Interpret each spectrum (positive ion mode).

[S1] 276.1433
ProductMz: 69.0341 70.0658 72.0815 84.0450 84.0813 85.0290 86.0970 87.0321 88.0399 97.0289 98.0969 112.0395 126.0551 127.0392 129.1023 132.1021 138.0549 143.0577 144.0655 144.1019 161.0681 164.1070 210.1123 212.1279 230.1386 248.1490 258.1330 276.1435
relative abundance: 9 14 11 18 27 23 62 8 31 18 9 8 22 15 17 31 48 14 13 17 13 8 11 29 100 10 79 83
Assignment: The ion is C12H22NO6+. Likely class: Carboxylic acids and derivatives. Retention time: 0.4 min.

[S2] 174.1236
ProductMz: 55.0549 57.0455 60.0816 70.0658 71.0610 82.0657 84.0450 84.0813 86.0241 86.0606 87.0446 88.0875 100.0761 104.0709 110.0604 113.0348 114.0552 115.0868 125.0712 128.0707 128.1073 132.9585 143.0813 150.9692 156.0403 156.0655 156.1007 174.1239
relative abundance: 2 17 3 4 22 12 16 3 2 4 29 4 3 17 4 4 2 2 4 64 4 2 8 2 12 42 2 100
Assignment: Fragment formulas: 128.0707 C6H10NO2+, 87.0446 C4H7O2+, 71.0610 C3H7N2+. Ion C7H16N3O2+, likely [M+H]+ of C7H15N3O2; structure open. Likely class: Carboxylic acids and derivatives. Retention time: 0.4 min.
Possible structures for C7H15N3O2 [M+H]+ (probability): CN=C(NC)NCCCC(=O)O (in silico), p=0.22 | other, p=0.78

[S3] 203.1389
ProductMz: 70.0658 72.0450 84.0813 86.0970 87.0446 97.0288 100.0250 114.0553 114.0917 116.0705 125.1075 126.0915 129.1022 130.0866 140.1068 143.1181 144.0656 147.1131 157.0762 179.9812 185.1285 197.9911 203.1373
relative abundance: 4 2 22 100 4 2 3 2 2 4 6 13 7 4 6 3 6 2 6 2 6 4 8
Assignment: Peaks explained: 86.0970 C5H12N+, 84.0813 C5H10N+. Ion C9H19N2O3+, likely [M+H]+ of C9H18N2O3; structure open. Likely class: Carboxylic acids and derivatives. Retention time: 0.4 min.

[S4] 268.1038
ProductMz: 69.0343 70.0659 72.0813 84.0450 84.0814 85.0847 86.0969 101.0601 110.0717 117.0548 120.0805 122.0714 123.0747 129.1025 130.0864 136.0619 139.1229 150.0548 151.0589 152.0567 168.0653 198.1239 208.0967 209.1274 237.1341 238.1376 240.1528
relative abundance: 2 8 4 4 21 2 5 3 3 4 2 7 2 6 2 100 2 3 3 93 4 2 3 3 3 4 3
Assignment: Ion C10H14N5O4+, likely [M+H]+ of C10H13N5O4; structure open. Likely class: Purine nucleosides. Retention time: 0.4 min.
Possible structures for C10H13N5O4 [M+H]+ (probability): 2'-Deoxyguanosine, N=c1nc(O)c2ncn(C3CC(O)C(CO)O3)c2[nH]1, p=0.20 | O=c1[nH]c(NC2CC(O)C(CO)O2)nc2nc[nH]c12, p=0.04 | other, p=0.76

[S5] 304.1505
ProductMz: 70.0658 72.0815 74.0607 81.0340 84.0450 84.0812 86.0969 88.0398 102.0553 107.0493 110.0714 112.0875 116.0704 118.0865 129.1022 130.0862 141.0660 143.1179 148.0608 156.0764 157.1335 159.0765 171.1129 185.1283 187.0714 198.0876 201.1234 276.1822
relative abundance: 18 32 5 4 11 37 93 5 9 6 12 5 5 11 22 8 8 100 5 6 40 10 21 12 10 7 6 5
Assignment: Fragment formulas: 157.1335 C8H17N2O+, 143.1179 C7H15N2O+, 86.0969 C5H12N+. Ion C12H22N3O6+, likely [M+H]+ of C12H21N3O6; structure open. Retention time: 0.5 min.
Possible structures for C12H21N3O6 [M+H]+ (probability): Gly-Ile-Asp, CCC(C)C(NC(=O)CN)C(=O)NC(CC(=O)O)C(=O)O, p=0.10 | Gly-Leu-Asp, CC(C)CC(NC(=O)CN)C(=O)NC(CC(=O)O)C(=O)O, p=0.06 | other, p=0.84

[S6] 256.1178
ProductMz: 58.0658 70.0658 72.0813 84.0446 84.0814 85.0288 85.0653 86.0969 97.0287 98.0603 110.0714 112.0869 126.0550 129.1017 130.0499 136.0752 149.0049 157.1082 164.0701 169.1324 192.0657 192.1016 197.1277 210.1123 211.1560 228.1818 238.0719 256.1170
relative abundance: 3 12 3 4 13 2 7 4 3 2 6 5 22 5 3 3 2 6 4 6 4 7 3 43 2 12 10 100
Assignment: Fragment formulas: 210.1123 C11H16NO3+, 126.0550 C6H8NO2+. The ion is C12H18NO5+. Likely class: Carboxylic acids and derivatives. Retention time: 0.5 min.

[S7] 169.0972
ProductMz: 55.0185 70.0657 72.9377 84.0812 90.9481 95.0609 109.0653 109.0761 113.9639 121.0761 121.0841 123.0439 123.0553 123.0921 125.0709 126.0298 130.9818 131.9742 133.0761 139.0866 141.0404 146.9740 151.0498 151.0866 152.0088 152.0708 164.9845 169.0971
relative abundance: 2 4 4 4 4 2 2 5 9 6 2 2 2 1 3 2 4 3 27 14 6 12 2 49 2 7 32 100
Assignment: The ion is C8H13N2O2+. Retention time: 0.5 min.
Possible structures for C8H12N2O2 [M+H]+ (probability): 2-[5-(2-hydroxyethyl)pyrazin-2-yl]ethanol, OCCc1cnc(CCO)cn1, p=0.36 | 2-[3-(2-hydroxyethyl)pyrazin-2-yl]ethanol, OCCc1nccnc1CCO, p=0.08 | other, p=0.56

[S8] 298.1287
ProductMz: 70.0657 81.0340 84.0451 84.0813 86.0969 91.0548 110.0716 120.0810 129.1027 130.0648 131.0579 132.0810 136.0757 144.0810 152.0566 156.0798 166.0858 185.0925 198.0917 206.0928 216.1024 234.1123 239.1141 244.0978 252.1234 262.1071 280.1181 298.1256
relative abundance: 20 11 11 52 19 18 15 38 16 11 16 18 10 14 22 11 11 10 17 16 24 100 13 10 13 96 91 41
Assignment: Ion C14H20NO6+, likely [M+H]+ of C14H19NO6; structure open. Retention time: 0.5 min.
Possible structures for C14H19NO6 [M+H]+ (probability): O=C(O)C(Cc1ccccc1)NCC1(O)OCC(O)C1O, p=0.15 | O=C(O)C(Cc1ccccc1)NCC(=O)C(O)C(O)CO, p=0.13 | other, p=0.72

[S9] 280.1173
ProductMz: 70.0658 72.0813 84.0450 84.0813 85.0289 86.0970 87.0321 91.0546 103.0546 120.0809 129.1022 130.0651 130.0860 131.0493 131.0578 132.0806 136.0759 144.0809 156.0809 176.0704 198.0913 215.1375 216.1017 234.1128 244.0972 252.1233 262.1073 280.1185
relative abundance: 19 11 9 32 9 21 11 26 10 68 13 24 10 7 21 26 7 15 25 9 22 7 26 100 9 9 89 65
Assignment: Peaks explained: 262.1073 C14H16NO4+, 234.1128 C13H16NO3+, 120.0809 C8H10N+, 84.0813 C5H10N+. The ion is C14H18NO5+. Likely class: Carboxylic acids and derivatives. Retention time: 0.5 min.

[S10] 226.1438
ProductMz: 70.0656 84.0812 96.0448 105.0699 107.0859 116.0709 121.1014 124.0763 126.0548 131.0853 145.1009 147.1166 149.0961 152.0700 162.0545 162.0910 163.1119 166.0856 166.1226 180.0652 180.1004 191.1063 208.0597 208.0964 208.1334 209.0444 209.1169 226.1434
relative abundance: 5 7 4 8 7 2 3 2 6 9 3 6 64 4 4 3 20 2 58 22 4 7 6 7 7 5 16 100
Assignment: The ion is C12H20NO3+. Retention time: 0.5 min.

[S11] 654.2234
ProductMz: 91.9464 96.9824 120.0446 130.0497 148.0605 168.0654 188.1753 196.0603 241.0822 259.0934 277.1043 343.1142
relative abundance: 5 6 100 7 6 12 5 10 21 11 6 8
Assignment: The ion is C27H36N5O14+. Likely class: Carboxylic acids and derivatives. Retention time: 0.6 min.

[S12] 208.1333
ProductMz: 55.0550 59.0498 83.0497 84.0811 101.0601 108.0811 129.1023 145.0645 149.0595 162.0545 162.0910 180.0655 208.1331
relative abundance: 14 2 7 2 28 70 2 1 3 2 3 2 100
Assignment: Assigned ions: 162.0910 C10H12NO+, 149.0595 C9H9O2+, 108.0811 C7H10N+, 101.0601 C5H9O2+, 83.0497 C5H7O+, 55.0550 C4H7+. The ion is C12H18NO2+. Retention time: 0.6 min.

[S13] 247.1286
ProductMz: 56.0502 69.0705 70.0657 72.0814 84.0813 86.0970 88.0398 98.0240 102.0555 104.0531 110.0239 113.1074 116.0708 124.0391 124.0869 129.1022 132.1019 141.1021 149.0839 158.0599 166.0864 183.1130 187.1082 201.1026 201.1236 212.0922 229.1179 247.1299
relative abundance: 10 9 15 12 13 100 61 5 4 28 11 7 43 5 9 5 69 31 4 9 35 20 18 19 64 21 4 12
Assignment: Tentative: aspartylleucine (C10H18N2O5, [M+H]+), CC(C)CC(NC(=O)C(N)CC(=O)O)C(=O)O, or a close isomer. Class: Organic acids and derivatives > Carboxylic acids and derivatives. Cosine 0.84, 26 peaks. Retention time: 0.6 min.

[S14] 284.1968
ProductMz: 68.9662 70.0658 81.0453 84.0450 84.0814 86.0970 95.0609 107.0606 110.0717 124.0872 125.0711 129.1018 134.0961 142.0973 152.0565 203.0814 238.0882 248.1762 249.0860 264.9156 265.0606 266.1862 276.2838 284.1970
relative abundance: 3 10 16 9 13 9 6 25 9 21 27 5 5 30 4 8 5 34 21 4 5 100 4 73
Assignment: Ion C14H26N3O3+, likely [M+H]+ of C14H25N3O3; structure open. Retention time: 0.6 min.
Possible structures for C14H25N3O3 [M+H]+ (probability): CCCCCC(O)CC(=O)NC(CO)Cc1cnc[nH]1 (in silico), p=0.07 | CCC(O)CCCCC(=O)NC(CO)Cc1cnc[nH]1 (in silico), p=0.03 | O=C(CCCCCCCO)NC(CO)Cc1cnc[nH]1 (in silico), p=0.03 | other, p=0.87

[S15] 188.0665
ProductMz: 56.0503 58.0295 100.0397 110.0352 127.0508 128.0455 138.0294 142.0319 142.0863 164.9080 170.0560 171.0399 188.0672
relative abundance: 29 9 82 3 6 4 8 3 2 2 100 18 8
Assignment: Fragments: 171.0399 C6H7N2O4+, 170.0560 C6H8N3O3+, 138.0294 C5H4N3O2+, 100.0397 C4H6NO2+, 58.0295 C2H4NO+, 56.0503 C3H6N+. The ion is C6H10N3O4+. Retention time: 0.6 min.

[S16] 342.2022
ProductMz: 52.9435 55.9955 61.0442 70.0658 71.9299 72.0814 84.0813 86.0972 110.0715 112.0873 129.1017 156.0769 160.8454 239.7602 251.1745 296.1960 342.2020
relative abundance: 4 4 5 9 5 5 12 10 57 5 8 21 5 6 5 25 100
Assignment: The ion is C16H28N3O5+. This ion alone may not settle the call. Retention time: 0.6 min.

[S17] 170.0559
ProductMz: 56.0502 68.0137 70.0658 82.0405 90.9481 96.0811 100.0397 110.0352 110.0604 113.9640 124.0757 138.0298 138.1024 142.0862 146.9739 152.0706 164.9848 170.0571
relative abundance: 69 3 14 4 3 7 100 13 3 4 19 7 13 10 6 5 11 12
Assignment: Fragment formulas: 100.0397 C4H6NO2+, 70.0658 C4H8N+, 56.0502 C3H6N+. The ion is C6H8N3O3+. Retention time: 0.6 min.

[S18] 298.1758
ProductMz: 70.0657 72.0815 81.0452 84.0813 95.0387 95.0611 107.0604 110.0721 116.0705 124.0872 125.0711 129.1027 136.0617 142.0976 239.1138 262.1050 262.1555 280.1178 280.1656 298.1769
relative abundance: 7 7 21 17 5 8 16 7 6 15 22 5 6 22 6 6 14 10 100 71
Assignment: Ion C14H24N3O4+, likely [M+H]+ of C14H23N3O4; structure open. Likely class: Fatty Acyls. Retention time: 0.6 min.
Possible structures for C14H23N3O4 [M+H]+ (probability): O=C(O)CCCCCCC(=O)NC(CO)Cc1cnc[nH]1 (in silico), p=0.20 | other, p=0.80

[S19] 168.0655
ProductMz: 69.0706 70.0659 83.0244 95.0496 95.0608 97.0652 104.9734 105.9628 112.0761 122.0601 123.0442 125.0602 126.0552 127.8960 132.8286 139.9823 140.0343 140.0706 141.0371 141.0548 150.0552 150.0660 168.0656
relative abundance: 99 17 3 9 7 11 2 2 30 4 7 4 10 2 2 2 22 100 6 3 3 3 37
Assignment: Fragment formulas: 140.0706 C7H10NO2+, 140.0343 C6H6NO3+, 112.0761 C6H10NO+, 69.0706 C5H9+. The ion is C8H10NO3+. Retention time: 0.6 min.

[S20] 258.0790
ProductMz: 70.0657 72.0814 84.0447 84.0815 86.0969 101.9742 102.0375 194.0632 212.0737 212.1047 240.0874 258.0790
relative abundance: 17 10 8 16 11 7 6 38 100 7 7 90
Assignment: Ion C11H16NO4S+, likely [M+H]+ of C11H15NO4S; structure open. Retention time: 0.6 min.
Possible structures for C11H15NO4S [M+H]+ (probability): 2-(benzenesulfonamido)-3-methylbutanoic acid, CC(C)C(NS(=O)(=O)c1ccccc1)C(=O)O, p=0.22 | other, p=0.78

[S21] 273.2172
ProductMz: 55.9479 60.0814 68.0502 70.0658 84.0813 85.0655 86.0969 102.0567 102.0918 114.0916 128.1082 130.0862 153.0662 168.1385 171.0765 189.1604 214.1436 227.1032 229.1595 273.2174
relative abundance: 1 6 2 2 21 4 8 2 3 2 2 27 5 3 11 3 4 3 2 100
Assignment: The ion is C14H29N2O3+. Likely class: Carboxylic acids and derivatives. Retention time: 0.7 min.

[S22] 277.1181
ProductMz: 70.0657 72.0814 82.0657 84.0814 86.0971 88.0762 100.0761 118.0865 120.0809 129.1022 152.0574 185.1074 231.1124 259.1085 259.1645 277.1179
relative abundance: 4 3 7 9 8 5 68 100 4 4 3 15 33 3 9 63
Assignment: Ion C14H17N2O4+, likely [M+H]+ of C14H16N2O4; structure open. Retention time: 0.7 min.

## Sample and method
Species: Homo sapiens
MS platform: Q Exactive
Study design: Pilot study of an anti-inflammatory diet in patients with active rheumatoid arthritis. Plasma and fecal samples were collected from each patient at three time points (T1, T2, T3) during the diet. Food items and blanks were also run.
Sample metadata: extract: methanol-water (1:1); time: visit T3; treatment: anti-inflammatory diet; clinical group: rheumatoid arthritis; method: C18 reverse phase, ESI positive, Q Exactive; material: feces
Data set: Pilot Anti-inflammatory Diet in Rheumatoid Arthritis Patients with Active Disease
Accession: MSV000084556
